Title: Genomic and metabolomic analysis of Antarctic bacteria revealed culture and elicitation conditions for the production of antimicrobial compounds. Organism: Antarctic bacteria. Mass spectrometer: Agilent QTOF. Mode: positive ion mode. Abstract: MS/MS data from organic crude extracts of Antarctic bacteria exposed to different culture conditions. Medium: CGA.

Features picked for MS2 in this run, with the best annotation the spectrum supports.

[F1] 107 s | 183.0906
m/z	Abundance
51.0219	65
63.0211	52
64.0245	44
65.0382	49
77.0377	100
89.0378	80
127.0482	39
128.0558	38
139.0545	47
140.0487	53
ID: Ion C12H11N2+, likely [M+H]+ of C12H10N2; structure open. Confidence 0.96.
Peak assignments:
  51.0219 = C4H3+
  63.0211 = C5H3+
  65.0382 = C5H5+
  77.0377 = C6H5+
  89.0378 = C7H5+ (loss of C5H6N2)
  139.0545 = C11H7+ (loss of CH4N2)
  140.0487 = C10H6N+ (loss of C2H5N)
Structure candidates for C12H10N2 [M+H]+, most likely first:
  5,10-dihydrophenazine, c1ccc2c(c1)Nc1ccccc1N2 0.07
  9H-carbazol-3-amine, Nc1ccc2[nH]c3ccccc3c2c1 0.05
  none of these 0.88

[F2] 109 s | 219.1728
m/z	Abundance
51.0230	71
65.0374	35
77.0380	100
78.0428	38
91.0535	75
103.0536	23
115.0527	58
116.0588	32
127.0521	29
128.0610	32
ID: The ion is C15H23O+. Confidence 0.99.
Peak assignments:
  51.0230 = C4H3+
  65.0374 = C5H5+
  77.0380 = C6H5+
  91.0535 = C7H7+
  103.0536 = C8H7+
  115.0527 = C9H7+

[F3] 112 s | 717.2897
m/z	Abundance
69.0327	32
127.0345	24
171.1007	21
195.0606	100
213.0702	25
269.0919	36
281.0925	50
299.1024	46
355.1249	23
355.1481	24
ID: No confident match or formula.

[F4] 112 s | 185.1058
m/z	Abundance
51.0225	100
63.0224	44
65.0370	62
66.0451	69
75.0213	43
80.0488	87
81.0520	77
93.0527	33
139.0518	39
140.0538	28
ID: Ion C12H13N2+, likely [M+H]+ of C12H12N2; structure open. Confidence 0.98.
Peak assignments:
  51.0225 = C4H3+
  63.0224 = C5H3+
  65.0370 = C5H5+
  80.0488 = C5H6N+

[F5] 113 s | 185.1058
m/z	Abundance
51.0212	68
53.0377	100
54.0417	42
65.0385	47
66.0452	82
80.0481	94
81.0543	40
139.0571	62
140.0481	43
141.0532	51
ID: Ion C12H13N2+, likely [M+H]+ of C12H12N2; structure open. Confidence 0.98.
Peak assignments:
  51.0212 = C4H3+
  53.0377 = C4H5+
  65.0385 = C5H5+
  80.0481 = C5H6N+
  140.0481 = C10H6N+ (loss of C2H7N)

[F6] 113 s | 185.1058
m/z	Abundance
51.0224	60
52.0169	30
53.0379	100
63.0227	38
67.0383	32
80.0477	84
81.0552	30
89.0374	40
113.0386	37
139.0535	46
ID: Ion C12H13N2+, likely [M+H]+ of C12H12N2; structure open. Confidence 0.96.
Peak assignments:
  51.0224 = C4H3+
  52.0169 = C3H2N+
  53.0379 = C4H5+
  63.0227 = C5H3+
  80.0477 = C5H6N+
  89.0374 = C7H5+ (loss of C5H8N2)
  113.0386 = C9H5+ (loss of C3H8N2)
  139.0535 = C11H7+ (loss of CH6N2)

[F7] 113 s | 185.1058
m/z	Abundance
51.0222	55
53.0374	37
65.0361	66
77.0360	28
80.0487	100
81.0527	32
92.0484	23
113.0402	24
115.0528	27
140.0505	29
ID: Ion C12H13N2+, likely [M+H]+ of C12H12N2; structure open. Confidence 0.96.
Peak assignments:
  51.0222 = C4H3+
  53.0374 = C4H5+
  80.0487 = C5H6N+
  92.0484 = C6H6N+ (loss of C6H7N)
  115.0528 = C9H7+ (loss of C3H6N2)
  140.0505 = C10H6N+ (loss of C2H7N)

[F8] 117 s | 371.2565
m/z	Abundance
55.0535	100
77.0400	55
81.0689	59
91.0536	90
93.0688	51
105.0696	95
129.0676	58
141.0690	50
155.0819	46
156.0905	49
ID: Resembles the [M+H-H2O]+ spectrum of Iloprost (CC#CCC(C)C(O)C=CC1C(O)CC2CC(=CCCCC(=O)O)CC21, m/z 343.2268); the precursor differs by +C2H4. Ion formula C24H35O3+. The link is tentative.
Peak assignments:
  55.0535 = C4H7+
  81.0689 = C6H9+
  91.0536 = C7H7+
  93.0688 = C7H9+
  105.0696 = C8H9+
  141.0690 = C11H9+

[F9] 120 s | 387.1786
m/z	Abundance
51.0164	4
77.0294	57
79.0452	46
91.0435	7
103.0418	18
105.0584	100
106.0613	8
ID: Unknown.

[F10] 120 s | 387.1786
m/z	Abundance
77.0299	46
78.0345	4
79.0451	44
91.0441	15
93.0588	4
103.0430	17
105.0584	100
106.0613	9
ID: No annotation.

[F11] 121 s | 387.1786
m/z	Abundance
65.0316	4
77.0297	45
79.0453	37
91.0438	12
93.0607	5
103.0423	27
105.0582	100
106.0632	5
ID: No confident match or formula.

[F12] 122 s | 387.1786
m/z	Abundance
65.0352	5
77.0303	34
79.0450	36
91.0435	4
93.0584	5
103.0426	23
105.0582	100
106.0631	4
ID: Unknown.

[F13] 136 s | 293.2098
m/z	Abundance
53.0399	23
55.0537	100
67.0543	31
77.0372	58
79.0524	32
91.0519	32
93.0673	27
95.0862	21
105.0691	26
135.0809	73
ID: The ion is C18H29O3+. Confidence 0.99.
Peak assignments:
  53.0399 = C4H5+
  55.0537 = C4H7+
  67.0543 = C5H7+
  77.0372 = C6H5+
  79.0524 = C6H7+
  95.0862 = C7H11+
  105.0691 = C8H9+
  135.0809 = C9H11O+

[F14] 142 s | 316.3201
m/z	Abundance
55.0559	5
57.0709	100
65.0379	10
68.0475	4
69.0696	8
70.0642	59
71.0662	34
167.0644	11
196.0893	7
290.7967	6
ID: The ion is C19H42NO2+. Confidence 1.00.
Peak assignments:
  57.0709 = C4H9+
  65.0379 = C5H5+
  69.0696 = C5H9+
  70.0642 = C4H8N+

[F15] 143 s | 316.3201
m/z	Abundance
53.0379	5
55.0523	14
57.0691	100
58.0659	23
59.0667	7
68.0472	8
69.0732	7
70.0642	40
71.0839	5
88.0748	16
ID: The ion is C19H42NO2+. Confidence 0.96.
Peak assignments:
  53.0379 = C4H5+
  57.0691 = C4H9+
  58.0659 = C3H8N+
  70.0642 = C4H8N+
  71.0839 = C5H11+
  88.0748 = C4H10NO+
Structure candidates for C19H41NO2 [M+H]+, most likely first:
  2-[2-hydroxyethyl(pentadecyl)amino]ethanol, CCCCCCCCCCCCCCCN(CCO)CCO 0.26
  none of these 0.74

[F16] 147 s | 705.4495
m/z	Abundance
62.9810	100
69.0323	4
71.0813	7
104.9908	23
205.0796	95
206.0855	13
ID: Unknown.

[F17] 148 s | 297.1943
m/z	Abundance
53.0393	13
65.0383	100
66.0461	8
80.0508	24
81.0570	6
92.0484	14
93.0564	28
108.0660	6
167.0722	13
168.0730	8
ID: Ion C19H25N2O+, likely [M+H]+ of C19H24N2O; structure open. Class: Benzene and substituted derivatives. Confidence 0.97.
Peak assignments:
  53.0393 = C4H5+
  65.0383 = C5H5+
  80.0508 = C5H6N+
  92.0484 = C6H6N+
Structure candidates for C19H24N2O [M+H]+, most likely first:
  N-(4-anilinophenyl)heptanamide, CCCCCCC(=O)Nc1ccc(Nc2ccccc2)cc1 0.24
  none of these 0.76

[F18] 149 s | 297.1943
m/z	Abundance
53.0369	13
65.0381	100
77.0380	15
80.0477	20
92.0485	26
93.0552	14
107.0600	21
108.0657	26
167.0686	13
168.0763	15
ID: Ion C19H25N2O+, likely [M+H]+ of C19H24N2O; structure open. Class: Benzene and substituted derivatives. Confidence 0.96.
Peak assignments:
  53.0369 = C4H5+
  65.0381 = C5H5+
  77.0380 = C6H5+
  80.0477 = C5H6N+
  92.0485 = C6H6N+
  107.0600 = C6H7N2+
Structure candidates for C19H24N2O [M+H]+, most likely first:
  N-(4-anilinophenyl)heptanamide, CCCCCCC(=O)Nc1ccc(Nc2ccccc2)cc1 0.24
  none of these 0.76

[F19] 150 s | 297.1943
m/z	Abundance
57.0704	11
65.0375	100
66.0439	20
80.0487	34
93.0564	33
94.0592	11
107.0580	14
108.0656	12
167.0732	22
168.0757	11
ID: Ion C19H25N2O+, likely [M+H]+ of C19H24N2O; structure open. Class: Benzene and substituted derivatives. Confidence 0.98.
Peak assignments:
  57.0704 = C4H9+
  65.0375 = C5H5+
  80.0487 = C5H6N+
Structure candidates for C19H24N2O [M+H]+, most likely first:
  N-(4-anilinophenyl)heptanamide, CCCCCCC(=O)Nc1ccc(Nc2ccccc2)cc1 0.24
  none of these 0.76

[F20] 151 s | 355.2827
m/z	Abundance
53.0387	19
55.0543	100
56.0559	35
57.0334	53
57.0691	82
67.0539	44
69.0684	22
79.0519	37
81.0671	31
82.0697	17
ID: The ion is C21H39O4+. Confidence 1.00.
Peak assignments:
  53.0387 = C4H5+
  55.0543 = C4H7+
  57.0334 = C3H5O+
  57.0691 = C4H9+
  67.0539 = C5H7+
  69.0684 = C5H9+

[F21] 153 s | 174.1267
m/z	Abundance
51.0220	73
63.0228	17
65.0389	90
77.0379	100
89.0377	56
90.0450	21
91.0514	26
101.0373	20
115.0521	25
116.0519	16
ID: The ion is C12H16N+. Confidence 1.00.
Peak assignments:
  51.0220 = C4H3+
  63.0228 = C5H3+
  65.0389 = C5H5+
  77.0379 = C6H5+ (loss of C6H11N)
  89.0377 = C7H5+ (loss of C5H11N)
  101.0373 = C8H5+ (loss of C4H11N)

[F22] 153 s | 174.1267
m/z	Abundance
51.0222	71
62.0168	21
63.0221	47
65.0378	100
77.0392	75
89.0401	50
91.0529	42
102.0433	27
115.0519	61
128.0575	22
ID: The ion is C12H16N+. Confidence 1.00.
Peak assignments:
  51.0222 = C4H3+
  63.0221 = C5H3+
  65.0378 = C5H5+
  77.0392 = C6H5+ (loss of C6H11N)
  91.0529 = C7H7+ (loss of C5H9N)

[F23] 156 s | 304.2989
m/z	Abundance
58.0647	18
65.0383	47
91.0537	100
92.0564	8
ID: The ion is C21H38N+. Class: Benzene and substituted derivatives. Confidence 1.00.
Peak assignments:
  58.0647 = C3H8N+
  65.0383 = C5H5+
  91.0537 = C7H7+

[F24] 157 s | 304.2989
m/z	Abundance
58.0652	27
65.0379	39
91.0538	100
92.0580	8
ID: [M]+ of C21H38N: Benzododecinium, CCCCCCCCCCCC[N+](C)(C)Cc1ccccc1, or an isomer much like it. Class: Benzene and substituted derivatives. Confidence 0.90.
Peak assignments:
  58.0652 = C3H8N+
  65.0379 = C5H5+
  91.0538 = C7H7+
Structure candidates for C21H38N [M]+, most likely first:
  Benzododecinium, CCCCCCCCCCCC[N+](C)(C)Cc1ccccc1 0.90
  none of these 0.10

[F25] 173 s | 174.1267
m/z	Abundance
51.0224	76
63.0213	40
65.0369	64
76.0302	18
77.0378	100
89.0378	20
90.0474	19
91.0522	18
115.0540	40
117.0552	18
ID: The ion is C12H16N+. Confidence 1.00.
Peak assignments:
  51.0224 = C4H3+
  63.0213 = C5H3+
  65.0369 = C5H5+
  77.0378 = C6H5+ (loss of C6H11N)
  89.0378 = C7H5+ (loss of C5H11N)
  115.0540 = C9H7+ (loss of C3H9N)

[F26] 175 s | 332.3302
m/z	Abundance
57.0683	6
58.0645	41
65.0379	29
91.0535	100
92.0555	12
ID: [M]+ of C23H42N: Benzyl-dimethyl-tetradecylammonium, CCCCCCCCCCCCCC[N+](C)(C)Cc1ccccc1, or an isomer much like it. Class: Benzene and substituted derivatives. Confidence 0.92.
Peak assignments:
  57.0683 = C4H9+
  58.0645 = C3H8N+
  65.0379 = C5H5+
  91.0535 = C7H7+
Structure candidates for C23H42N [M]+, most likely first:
  Benzyl-dimethyl-tetradecylammonium, CCCCCCCCCCCCCC[N+](C)(C)Cc1ccccc1 0.92
  none of these 0.08

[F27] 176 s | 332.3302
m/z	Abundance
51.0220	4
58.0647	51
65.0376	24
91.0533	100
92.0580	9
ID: [M]+ of C23H42N: Benzyl-dimethyl-tetradecylammonium, CCCCCCCCCCCCCC[N+](C)(C)Cc1ccccc1, or an isomer much like it. Class: Benzene and substituted derivatives. Confidence 0.93.
Peak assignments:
  51.0220 = C4H3+
  58.0647 = C3H8N+
  65.0376 = C5H5+
  91.0533 = C7H7+
Structure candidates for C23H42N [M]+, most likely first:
  Benzyl-dimethyl-tetradecylammonium, CCCCCCCCCCCCCC[N+](C)(C)Cc1ccccc1 0.93
  none of these 0.07

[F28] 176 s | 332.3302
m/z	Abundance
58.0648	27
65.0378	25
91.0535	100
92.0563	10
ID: The ion is C23H42N+. Class: Benzene and substituted derivatives. Confidence 0.99.
Peak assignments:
  58.0648 = C3H8N+
  65.0378 = C5H5+
  91.0535 = C7H7+

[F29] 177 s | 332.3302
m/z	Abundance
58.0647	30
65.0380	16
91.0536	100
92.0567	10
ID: [M]+ of C23H42N: Benzyl-dimethyl-tetradecylammonium, CCCCCCCCCCCCCC[N+](C)(C)Cc1ccccc1, or an isomer much like it. Class: Benzene and substituted derivatives. Confidence 0.93.
Peak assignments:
  58.0647 = C3H8N+
  65.0380 = C5H5+
  91.0536 = C7H7+
Structure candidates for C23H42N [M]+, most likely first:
  Benzyl-dimethyl-tetradecylammonium, CCCCCCCCCCCCCC[N+](C)(C)Cc1ccccc1 0.93
  none of these 0.07

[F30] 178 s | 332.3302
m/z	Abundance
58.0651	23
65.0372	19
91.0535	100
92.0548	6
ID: [M]+ of C23H42N: Benzyl-dimethyl-tetradecylammonium, CCCCCCCCCCCCCC[N+](C)(C)Cc1ccccc1, or an isomer much like it. Class: Benzene and substituted derivatives. Confidence 0.93.
Peak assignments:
  58.0651 = C3H8N+
  65.0372 = C5H5+
  91.0535 = C7H7+
Structure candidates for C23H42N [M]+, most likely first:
  Benzyl-dimethyl-tetradecylammonium, CCCCCCCCCCCCCC[N+](C)(C)Cc1ccccc1 0.93
  none of these 0.07
